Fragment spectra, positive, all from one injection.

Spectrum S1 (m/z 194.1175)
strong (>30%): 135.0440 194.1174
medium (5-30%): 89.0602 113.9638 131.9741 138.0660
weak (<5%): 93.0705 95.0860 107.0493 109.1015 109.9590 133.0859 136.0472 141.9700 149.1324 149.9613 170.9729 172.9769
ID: Composition C11H16NO2+; not identified further. Estimated probability 0.99. Elutes at 4.2 min.
Assigned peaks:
  m/z 194.1174 precursor
  m/z 135.0440 C8H7O2+ (C3H9N lost)
  m/z 109.1015 C8H13+ (C3H3NO2 lost)
  m/z 107.0493 C7H7O+ (C4H9NO lost)
  m/z 95.0860 C7H11+ (C4H5NO2 lost)
  m/z 93.0705 C7H9+

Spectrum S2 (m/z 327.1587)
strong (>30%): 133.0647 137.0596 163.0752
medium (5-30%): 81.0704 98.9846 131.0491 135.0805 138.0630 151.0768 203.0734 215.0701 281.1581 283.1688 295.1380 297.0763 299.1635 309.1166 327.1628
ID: Composition C20H23O4+; not identified further. Estimated probability 1.00. Elutes at 4.2 min.
Assigned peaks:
  m/z 327.1628 precursor
  m/z 299.1635 C19H23O3+ (CO lost)
  m/z 283.1688 C19H23O2+ (CO2 lost)
  m/z 215.0701 C13H11O3+
  m/z 163.0752 C10H11O2+
  m/z 137.0596 C8H9O2+
  m/z 135.0805 C9H11O+
  m/z 133.0647 C9H9O+
  m/z 131.0491 C9H7O+
  m/z 81.0704 C6H9+

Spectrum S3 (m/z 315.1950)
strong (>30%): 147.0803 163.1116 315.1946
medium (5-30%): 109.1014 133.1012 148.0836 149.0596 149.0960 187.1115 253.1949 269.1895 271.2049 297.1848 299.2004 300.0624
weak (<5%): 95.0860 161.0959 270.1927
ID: Composition C20H27O3+; not identified further. Estimated probability 1.00. Elutes at 4.2 min.
Assigned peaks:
  m/z 315.1946 precursor
  m/z 297.1848 C20H25O2+ (H2O lost)
  m/z 271.2049 C19H27O+ (CO2 lost)
  m/z 269.1895 C19H25O+ (CH2O2 lost)
  m/z 253.1949 C19H25+ (CH2O3 lost)
  m/z 187.1115 C13H15O+
  m/z 163.1116 C11H15O+
  m/z 161.0959 C11H13O+
  m/z 149.0960 C10H13O+
  m/z 149.0596 C9H9O2+
  m/z 147.0803 C10H11O+
  m/z 133.1012 C10H13+
  m/z 109.1014 C8H13+
  m/z 95.0860 C7H11+

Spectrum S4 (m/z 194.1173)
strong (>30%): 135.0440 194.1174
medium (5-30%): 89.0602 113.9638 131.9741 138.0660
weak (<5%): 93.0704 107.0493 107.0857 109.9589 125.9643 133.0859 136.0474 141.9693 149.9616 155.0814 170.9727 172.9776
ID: Composition C11H16NO2+; not identified further. Estimated probability 0.99. Elutes at 4.3 min.
Assigned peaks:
  m/z 194.1174 precursor
  m/z 135.0440 C8H7O2+ (C3H9N lost)
  m/z 107.0493 C7H7O+ (C4H9NO lost)

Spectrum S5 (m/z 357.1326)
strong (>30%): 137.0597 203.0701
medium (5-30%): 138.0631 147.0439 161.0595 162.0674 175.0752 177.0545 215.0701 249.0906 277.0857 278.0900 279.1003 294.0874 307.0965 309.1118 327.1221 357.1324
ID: Composition C20H21O6+; not identified further. Estimated probability 1.00. Elutes at 4.3 min.
Structure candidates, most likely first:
  Balanophonin, COc1cc(C2Oc3c(OC)cc(C=CC=O)cc3C2CO)ccc1O as [M+H]+ (0.17)
  Erythro-Guaiacylglycerol-beta-coniferyl aldehyde ether, COc1cc(C(O)C(CO)Oc2ccc(C=CC=O)cc2OC)ccc1O as [M+H-H2O]+ (0.04)
  Pluviatilol, COc1cc(C2OCC3C(c4ccc5c(c4)OCO5)OCC23)ccc1O as [M+H]+ (0.03)
  not listed (0.76)
Assigned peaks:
  m/z 357.1324 precursor
  m/z 327.1221 C19H19O5+ (CH2O lost)
  m/z 309.1118 C19H17O4+ (CH4O2 lost)
  m/z 307.0965 C19H15O4+ (CH6O2 lost)
  m/z 277.0857 C18H13O3+ (C2H8O3 lost)
  m/z 249.0906 C17H13O2+
  m/z 215.0701 C13H11O3+
  m/z 203.0701 C12H11O3+
  m/z 177.0545 C10H9O3+
  m/z 175.0752 C11H11O2+
  m/z 161.0595 C10H9O2+
  m/z 147.0439 C9H7O2+
  m/z 137.0597 C8H9O2+

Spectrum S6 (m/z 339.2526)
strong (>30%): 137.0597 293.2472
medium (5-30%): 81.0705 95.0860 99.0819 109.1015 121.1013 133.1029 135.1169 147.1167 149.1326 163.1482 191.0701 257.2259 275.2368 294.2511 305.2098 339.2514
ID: C20H35O4+; most likely C20H34O4 as [M+H]+. No structure assigned. Estimated probability 0.84. Elutes at 4.4 min.
Assigned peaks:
  m/z 339.2514 precursor
  m/z 293.2472 C19H33O2+ (CH2O2 lost)
  m/z 275.2368 C19H31O+ (CH2O2 + H2O lost)
  m/z 257.2259 C19H29+ (CH6O4 lost)
  m/z 163.1482 C12H19+
  m/z 149.1326 C11H17+
  m/z 147.1167 C11H15+
  m/z 137.0597 C8H9O2+
  m/z 135.1169 C10H15+
  m/z 121.1013 C9H13+
  m/z 109.1015 C8H13+
  m/z 95.0860 C7H11+
  m/z 81.0705 C6H9+

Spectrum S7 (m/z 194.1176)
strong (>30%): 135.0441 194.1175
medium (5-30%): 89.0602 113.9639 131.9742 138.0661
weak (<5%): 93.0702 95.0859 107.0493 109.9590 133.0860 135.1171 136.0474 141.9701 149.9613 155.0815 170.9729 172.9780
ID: Composition C11H16NO2+; not identified further. Estimated probability 0.99. Elutes at 4.4 min.
Assigned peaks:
  m/z 194.1175 precursor
  m/z 135.0441 C8H7O2+ (C3H9N lost)
  m/z 107.0493 C7H7O+ (C4H9NO lost)

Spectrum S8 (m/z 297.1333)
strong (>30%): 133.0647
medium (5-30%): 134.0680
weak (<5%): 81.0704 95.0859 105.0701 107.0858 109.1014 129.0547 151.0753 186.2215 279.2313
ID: C15H21O6+; most likely C15H20O6 as [M+H]+. No structure assigned. Estimated probability 0.91. Elutes at 4.4 min.
Assigned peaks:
  m/z 133.0647 C9H9O+

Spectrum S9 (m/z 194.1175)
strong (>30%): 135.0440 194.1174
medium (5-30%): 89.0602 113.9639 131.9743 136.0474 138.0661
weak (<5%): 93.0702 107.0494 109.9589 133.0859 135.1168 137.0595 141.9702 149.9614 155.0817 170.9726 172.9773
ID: Composition C11H16NO2+; not identified further. Estimated probability 0.99. Elutes at 4.5 min.
Assigned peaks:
  m/z 194.1174 precursor
  m/z 135.0440 C8H7O2+ (C3H9N lost)
  m/z 107.0494 C7H7O+ (C4H9NO lost)

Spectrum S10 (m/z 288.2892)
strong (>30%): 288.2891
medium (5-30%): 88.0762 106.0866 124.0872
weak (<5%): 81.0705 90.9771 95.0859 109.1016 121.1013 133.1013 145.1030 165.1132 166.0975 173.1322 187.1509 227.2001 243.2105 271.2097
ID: Composition C17H38NO2+; not identified further. Estimated probability 0.97. Elutes at 4.5 min.
Structure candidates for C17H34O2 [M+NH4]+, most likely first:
  FA 17:0, CCCCCCCCCCCCCCCCC(=O)O (0.30)
  Methyl hexadecanoate, CCCCCCCCCCCCCCCC(=O)OC (0.30)
  not listed (0.40)
Assigned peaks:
  m/z 288.2891 precursor
  m/z 121.1013 C9H13+
  m/z 109.1016 C8H13+
  m/z 106.0866 C4H12NO2+
  m/z 95.0859 C7H11+
  m/z 88.0762 C4H10NO+
  m/z 81.0705 C6H9+

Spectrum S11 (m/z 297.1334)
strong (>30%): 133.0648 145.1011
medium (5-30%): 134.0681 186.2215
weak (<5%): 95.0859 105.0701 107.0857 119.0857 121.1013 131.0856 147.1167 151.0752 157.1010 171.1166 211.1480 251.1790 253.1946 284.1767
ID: Composition C15H21O6+; not identified further. Estimated probability 0.99. Elutes at 4.5 min.
Assigned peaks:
  m/z 147.1167 C11H15+
  m/z 145.1011 C11H13+
  m/z 133.0648 C9H9O+
  m/z 121.1013 C9H13+

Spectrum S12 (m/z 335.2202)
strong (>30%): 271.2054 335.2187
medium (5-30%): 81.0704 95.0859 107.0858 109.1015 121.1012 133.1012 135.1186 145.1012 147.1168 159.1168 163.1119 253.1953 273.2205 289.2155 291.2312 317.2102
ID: [M+H]+ of C20H30O4; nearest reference C=CC1(C)CC(O)C2(CCC3C(C)(C(=O)O)CCCC3(C)C2=O)C1, or a close isomer. Elutes at 4.6 min.
Assigned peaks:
  m/z 335.2187 precursor
  m/z 317.2102 C20H29O3+ (H2O lost)
  m/z 289.2155 C19H29O2+ (CH2O2 lost)
  m/z 271.2054 C19H27O+ (CH2O2 + H2O lost)
  m/z 253.1953 C19H25+ (CH6O4 lost)
  m/z 163.1119 C11H15O+
  m/z 159.1168 C12H15+
  m/z 147.1168 C11H15+
  m/z 145.1012 C11H13+
  m/z 133.1012 C10H13+
  m/z 121.1012 C9H13+
  m/z 109.1015 C8H13+
  m/z 107.0858 C8H11+

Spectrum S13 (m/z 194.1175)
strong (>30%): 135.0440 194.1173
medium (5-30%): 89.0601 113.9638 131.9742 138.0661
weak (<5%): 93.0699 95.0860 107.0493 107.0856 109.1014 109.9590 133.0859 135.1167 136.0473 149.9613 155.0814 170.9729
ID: Composition C11H16NO2+; not identified further. Estimated probability 0.99. Elutes at 4.6 min.
Assigned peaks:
  m/z 194.1173 precursor
  m/z 135.1167 C10H15+ (CHNO2 lost)
  m/z 135.0440 C8H7O2+ (C3H9N lost)
  m/z 109.1014 C8H13+ (C3H3NO2 lost)
  m/z 107.0493 C7H7O+ (C4H9NO lost)
  m/z 95.0860 C7H11+ (C4H5NO2 lost)

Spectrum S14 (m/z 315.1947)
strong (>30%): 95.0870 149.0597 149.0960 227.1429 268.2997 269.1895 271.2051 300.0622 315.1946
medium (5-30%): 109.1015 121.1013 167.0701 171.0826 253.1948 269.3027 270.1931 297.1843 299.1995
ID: Composition C20H27O3+; not identified further. Estimated probability 1.00. Elutes at 4.6 min.
Assigned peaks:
  m/z 315.1946 precursor
  m/z 297.1843 C20H25O2+ (H2O lost)
  m/z 271.2051 C19H27O+ (CO2 lost)
  m/z 269.1895 C19H25O+ (CH2O2 lost)
  m/z 253.1948 C19H25+ (CH2O3 lost)
  m/z 227.1429 C16H19O+ (C4H8O2 lost)
  m/z 167.0701 C9H11O3+
  m/z 149.0960 C10H13O+
  m/z 149.0597 C9H9O2+
  m/z 121.1013 C9H13+
  m/z 109.1015 C8H13+

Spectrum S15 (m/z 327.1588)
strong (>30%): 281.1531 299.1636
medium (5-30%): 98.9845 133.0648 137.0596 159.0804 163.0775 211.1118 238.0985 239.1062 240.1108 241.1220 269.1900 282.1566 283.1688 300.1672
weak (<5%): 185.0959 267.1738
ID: Not annotated. Elutes at 4.7 min.

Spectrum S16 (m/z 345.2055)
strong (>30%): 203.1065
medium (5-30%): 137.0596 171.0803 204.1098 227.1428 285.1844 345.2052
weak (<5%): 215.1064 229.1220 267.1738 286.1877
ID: Composition C21H29O4+; not identified further. Class: Prenol lipids. Estimated probability 1.00. Elutes at 4.7 min.
Assigned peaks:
  m/z 345.2052 precursor
  m/z 285.1844 C19H25O2+ (C2H4O2 lost)
  m/z 227.1428 C16H19O+
  m/z 215.1064 C14H15O2+
  m/z 203.1065 C13H15O2+
  m/z 171.0803 C12H11O+
  m/z 137.0596 C8H9O2+

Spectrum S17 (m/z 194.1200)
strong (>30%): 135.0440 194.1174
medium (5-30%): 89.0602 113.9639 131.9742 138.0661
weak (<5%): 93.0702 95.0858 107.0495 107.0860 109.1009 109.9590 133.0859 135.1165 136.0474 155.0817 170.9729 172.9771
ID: Composition C11H16NO2+; not identified further. Estimated probability 0.92. Elutes at 4.7 min.
Assigned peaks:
  m/z 194.1174 precursor
  m/z 135.0440 C8H7O2+ (C3H9N lost)
  m/z 107.0495 C7H7O+ (C4H9NO lost)

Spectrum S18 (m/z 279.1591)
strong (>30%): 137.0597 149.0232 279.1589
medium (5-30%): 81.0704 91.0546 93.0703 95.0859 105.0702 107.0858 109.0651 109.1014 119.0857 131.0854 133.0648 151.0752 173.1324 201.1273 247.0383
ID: C16H23O4+; most likely C16H22O4 as [M+H]+. No structure assigned. Estimated probability 0.86. Elutes at 4.7 min.
Structure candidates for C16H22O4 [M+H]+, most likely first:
  COC(=O)C1(C)CCCC2(C)C3=C(CCC12)C(=O)OC3 (0.08)
  COC(=O)C1(C)CCCC2(C)C3=C(CCC12)COC3=O (0.04)
  not listed (0.88)
Assigned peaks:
  m/z 279.1589 precursor
  m/z 201.1273 C14H17O+ (C2H6O3 lost)
  m/z 173.1324 C13H17+
  m/z 151.0752 C9H11O2+
  m/z 149.0232 C8H5O3+
  m/z 137.0597 C8H9O2+
  m/z 133.0648 C9H9O+
  m/z 131.0854 C10H11+
  m/z 119.0857 C9H11+
  m/z 109.1014 C8H13+
  m/z 109.0651 C7H9O+
  m/z 107.0858 C8H11+
  m/z 105.0702 C8H9+
  m/z 95.0859 C7H11+
  m/z 93.0703 C7H9+
  m/z 91.0546 C7H7+
  m/z 81.0704 C6H9+

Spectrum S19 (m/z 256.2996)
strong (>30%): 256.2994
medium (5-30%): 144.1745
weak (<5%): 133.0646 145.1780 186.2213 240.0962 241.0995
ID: Composition C17H38N+; not identified further. Class: Organonitrogen compounds. Estimated probability 0.98. Elutes at 4.7 min.
Assigned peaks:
  m/z 256.2994 precursor
  m/z 186.2213 C12H28N+ (C5H10 lost)
  m/z 144.1745 C9H22N+

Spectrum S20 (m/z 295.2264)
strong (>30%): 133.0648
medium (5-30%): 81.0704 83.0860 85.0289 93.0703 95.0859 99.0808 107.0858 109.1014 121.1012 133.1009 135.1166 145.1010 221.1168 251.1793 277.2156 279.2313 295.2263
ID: Composition C18H31O3+; not identified further. Estimated probability 1.00. Elutes at 4.8 min.
Assigned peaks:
  m/z 295.2263 precursor
  m/z 277.2156 C18H29O2+ (H2O lost)
  m/z 145.1010 C11H13+
  m/z 135.1166 C10H15+
  m/z 133.1009 C10H13+
  m/z 133.0648 C9H9O+
  m/z 121.1012 C9H13+
  m/z 109.1014 C8H13+
  m/z 107.0858 C8H11+
  m/z 99.0808 C6H11O+
  m/z 95.0859 C7H11+
  m/z 93.0703 C7H9+
  m/z 85.0289 C4H5O2+
  m/z 83.0860 C6H11+
  m/z 81.0704 C6H9+

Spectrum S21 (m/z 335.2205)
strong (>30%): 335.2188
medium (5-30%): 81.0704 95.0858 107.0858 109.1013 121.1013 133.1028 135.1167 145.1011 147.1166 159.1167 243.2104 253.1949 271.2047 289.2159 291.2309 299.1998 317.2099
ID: C20H31O4+ fits the precursor and fragments; [M+H]+ of C20H30O4. Structure not assigned. Elutes at 4.8 min.
Assigned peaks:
  m/z 335.2188 precursor
  m/z 299.1998 C20H27O2+ (2 H2O lost)
  m/z 291.2309 C19H31O2+ (CO2 lost)
  m/z 289.2159 C19H29O2+ (CH2O2 lost)
  m/z 271.2047 C19H27O+ (CH2O2 + H2O lost)
  m/z 253.1949 C19H25+ (CH6O4 lost)
  m/z 243.2104 C18H27+ (C2H4O4 lost)
  m/z 159.1167 C12H15+
  m/z 147.1166 C11H15+
  m/z 145.1011 C11H13+
  m/z 135.1167 C10H15+
  m/z 121.1013 C9H13+
  m/z 109.1013 C8H13+
  m/z 107.0858 C8H11+
  m/z 95.0858 C7H11+
  m/z 81.0704 C6H9+

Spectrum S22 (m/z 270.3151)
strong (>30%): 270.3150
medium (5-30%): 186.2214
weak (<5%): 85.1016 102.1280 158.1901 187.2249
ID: Composition C18H40N+; not identified further. Class: Organonitrogen compounds. Estimated probability 1.00. Elutes at 4.9 min.
Assigned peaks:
  m/z 270.3150 precursor
  m/z 186.2214 C12H28N+ (C6H12 lost)
  m/z 158.1901 C10H24N+
  m/z 102.1280 C6H16N+
  m/z 85.1016 C6H13+

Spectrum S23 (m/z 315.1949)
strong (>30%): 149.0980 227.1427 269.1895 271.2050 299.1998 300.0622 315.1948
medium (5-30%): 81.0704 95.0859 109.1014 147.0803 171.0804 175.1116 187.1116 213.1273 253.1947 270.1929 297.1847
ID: Composition C20H27O3+; not identified further. Estimated probability 0.99. Elutes at 4.9 min.
Structure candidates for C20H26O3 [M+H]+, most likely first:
  CC(C)c1ccc2c(c1)C(=O)CC1C(C)(C(=O)O)CCCC21C (0.06)
  12-Oxograndiflorenic acid, C=C1CC23CCC4C(C)(C(=O)O)CCCC4(C)C2=CC(=O)C1C3 (0.04)
  not listed (0.90)
Assigned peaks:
  m/z 315.1948 precursor
  m/z 297.1847 C20H25O2+ (H2O lost)
  m/z 271.2050 C19H27O+ (CO2 lost)
  m/z 269.1895 C19H25O+ (CH2O2 lost)
  m/z 253.1947 C19H25+ (CH2O3 lost)
  m/z 227.1427 C16H19O+ (C4H8O2 lost)
  m/z 213.1273 C15H17O+
  m/z 187.1116 C13H15O+
  m/z 175.1116 C12H15O+
  m/z 171.0804 C12H11O+
  m/z 147.0803 C10H11O+
  m/z 109.1014 C8H13+
  m/z 95.0859 C7H11+
  m/z 81.0704 C6H9+

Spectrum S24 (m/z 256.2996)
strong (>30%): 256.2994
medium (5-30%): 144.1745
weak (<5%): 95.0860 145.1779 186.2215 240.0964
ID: Composition C17H38N+; not identified further. Estimated probability 1.00. Elutes at 4.9 min.
Assigned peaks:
  m/z 256.2994 precursor
  m/z 186.2215 C12H28N+ (C5H10 lost)
  m/z 144.1745 C9H22N+

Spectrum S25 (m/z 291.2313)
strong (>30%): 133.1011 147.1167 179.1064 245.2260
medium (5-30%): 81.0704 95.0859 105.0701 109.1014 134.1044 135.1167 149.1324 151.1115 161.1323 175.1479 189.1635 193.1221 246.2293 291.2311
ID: Composition C19H31O2+; not identified further. Estimated probability 0.96. Elutes at 5.0 min.
Assigned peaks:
  m/z 291.2311 precursor
  m/z 245.2260 C18H29+ (CH2O2 lost)
  m/z 193.1221 C12H17O2+ (C7H14 lost)
  m/z 189.1635 C14H21+
  m/z 179.1064 C11H15O2+
  m/z 175.1479 C13H19+
  m/z 161.1323 C12H17+
  m/z 151.1115 C10H15O+
  m/z 149.1324 C11H17+
  m/z 147.1167 C11H15+
  m/z 135.1167 C10H15+
  m/z 133.1011 C10H13+
  m/z 109.1014 C8H13+
  m/z 105.0701 C8H9+
  m/z 95.0859 C7H11+
  m/z 81.0704 C6H9+

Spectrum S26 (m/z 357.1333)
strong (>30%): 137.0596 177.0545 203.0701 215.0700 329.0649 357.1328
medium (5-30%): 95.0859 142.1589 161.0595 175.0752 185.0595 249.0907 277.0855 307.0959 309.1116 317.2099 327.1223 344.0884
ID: Composition C20H21O6+; not identified further. Estimated probability 1.00. Elutes at 5.0 min.
Structure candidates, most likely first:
  Balanophonin, COc1cc(C2Oc3c(OC)cc(C=CC=O)cc3C2CO)ccc1O as [M+H]+ (0.17)
  Erythro-Guaiacylglycerol-beta-coniferyl aldehyde ether, COc1cc(C(O)C(CO)Oc2ccc(C=CC=O)cc2OC)ccc1O as [M+H-H2O]+ (0.04)
  Pluviatilol, COc1cc(C2OCC3C(c4ccc5c(c4)OCO5)OCC23)ccc1O as [M+H]+ (0.03)
  not listed (0.76)
Assigned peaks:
  m/z 357.1328 precursor
  m/z 327.1223 C19H19O5+ (CH2O lost)
  m/z 309.1116 C19H17O4+ (CH4O2 lost)
  m/z 307.0959 C19H15O4+ (CH6O2 lost)
  m/z 277.0855 C18H13O3+ (C2H8O3 lost)
  m/z 249.0907 C17H13O2+
  m/z 215.0700 C13H11O3+
  m/z 203.0701 C12H11O3+
  m/z 185.0595 C12H9O2+
  m/z 177.0545 C10H9O3+
  m/z 175.0752 C11H11O2+
  m/z 161.0595 C10H9O2+
  m/z 137.0596 C8H9O2+
  m/z 95.0859 C7H11+

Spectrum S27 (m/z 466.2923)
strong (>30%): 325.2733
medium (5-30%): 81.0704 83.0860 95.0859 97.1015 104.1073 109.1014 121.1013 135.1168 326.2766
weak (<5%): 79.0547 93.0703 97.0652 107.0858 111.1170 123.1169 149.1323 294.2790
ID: lysophosphatidylethanolamine; LPE 17:1; C22H44NO7P; [M+H]+. Elutes at 5.0 min.
Assigned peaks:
  m/z 325.2733 C20H37O3+
  m/z 135.1168 C10H15+
  m/z 121.1013 C9H13+
  m/z 109.1014 C8H13+
  m/z 107.0858 C8H11+
  m/z 97.1015 C7H13+
  m/z 95.0859 C7H11+
  m/z 93.0703 C7H9+
  m/z 83.0860 C6H11+
  m/z 81.0704 C6H9+

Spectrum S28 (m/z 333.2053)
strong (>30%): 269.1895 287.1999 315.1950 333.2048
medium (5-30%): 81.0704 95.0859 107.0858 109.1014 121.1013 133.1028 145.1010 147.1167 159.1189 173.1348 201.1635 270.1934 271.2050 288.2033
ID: Composition C20H29O4+; not identified further. Estimated probability 1.00. Elutes at 5.1 min.
Assigned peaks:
  m/z 333.2048 precursor
  m/z 315.1950 C20H27O3+ (H2O lost)
  m/z 287.1999 C19H27O2+ (CH2O2 lost)
  m/z 271.2050 C19H27O+ (CH2O3 lost)
  m/z 269.1895 C19H25O+ (CH2O2 + H2O lost)
  m/z 201.1635 C15H21+
  m/z 147.1167 C11H15+
  m/z 145.1010 C11H13+
  m/z 121.1013 C9H13+
  m/z 109.1014 C8H13+
  m/z 107.0858 C8H11+
  m/z 95.0859 C7H11+
  m/z 81.0704 C6H9+

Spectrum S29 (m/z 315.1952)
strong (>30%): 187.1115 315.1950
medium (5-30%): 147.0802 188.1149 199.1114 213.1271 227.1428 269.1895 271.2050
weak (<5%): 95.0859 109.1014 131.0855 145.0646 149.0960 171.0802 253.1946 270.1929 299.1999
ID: Putatively 1,4a-dimethyl-9-oxo-7-propan-2-yl-3,4,10,10a-tetrahydro-2H-phenanthrene-1-carboxylic acid (C20H26O3, [M+H]+): CC(C)c1ccc2c(c1)C(=O)CC1C(C)(C(=O)O)CCCC21C Isomers are not excluded. Possibly an in-source product of S28. Elutes at 5.1 min.
Assigned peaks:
  m/z 315.1950 precursor
  m/z 271.2050 C19H27O+ (CO2 lost)
  m/z 269.1895 C19H25O+ (CH2O2 lost)
  m/z 253.1946 C19H25+ (CH2O3 lost)
  m/z 227.1428 C16H19O+ (C4H8O2 lost)
  m/z 213.1271 C15H17O+
  m/z 199.1114 C14H15O+
  m/z 187.1115 C13H15O+
  m/z 171.0802 C12H11O+
  m/z 147.0802 C10H11O+
  m/z 145.0646 C10H9O+
  m/z 131.0855 C10H11+

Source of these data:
Species named by the depositors: Homo sapiens
MS platform: Q Exactive
Preparation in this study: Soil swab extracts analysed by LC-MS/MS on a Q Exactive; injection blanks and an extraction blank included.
Material: soil beneath corpse left hip
Setting: pine forest
Time: 2 days since placement
Health: pre rupture
Treatment: corpse decomposition
Dataset: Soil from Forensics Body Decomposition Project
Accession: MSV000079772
